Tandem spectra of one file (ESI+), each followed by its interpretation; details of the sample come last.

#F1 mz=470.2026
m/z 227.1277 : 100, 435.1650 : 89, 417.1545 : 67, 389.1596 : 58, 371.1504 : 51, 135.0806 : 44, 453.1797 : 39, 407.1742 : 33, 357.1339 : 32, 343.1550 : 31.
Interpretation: The ion is C22H32NO10+. RT 5.2 min.

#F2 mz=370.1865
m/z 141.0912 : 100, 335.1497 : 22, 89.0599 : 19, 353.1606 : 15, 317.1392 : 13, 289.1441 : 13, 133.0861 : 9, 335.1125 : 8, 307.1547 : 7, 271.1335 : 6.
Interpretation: Main product ions: 353.1606 C18H25O7+, 335.1497 C18H23O6+, 317.1392 C18H21O5+, 289.1441 C17H21O4+, 141.0912 C8H13O2+, 89.0599 C4H9O2+. C18H28NO7+; most likely C18H24O7 as [M+NH4]+. No structure assigned. RT 5.2 min.

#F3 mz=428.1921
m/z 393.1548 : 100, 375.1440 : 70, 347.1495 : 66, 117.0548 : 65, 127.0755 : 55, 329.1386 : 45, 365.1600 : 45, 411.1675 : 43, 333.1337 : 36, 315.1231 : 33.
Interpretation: C20H30NO9+; most likely C20H26O9 as [M+NH4]+. No structure assigned. RT 5.2 min.

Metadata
Source given for the study: Ocean Environmental Samples
Mass spectrometer: Q Exactive
Sample metadata: method: Q Exactive
Dataset: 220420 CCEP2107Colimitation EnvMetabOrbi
Keywords: Ocean
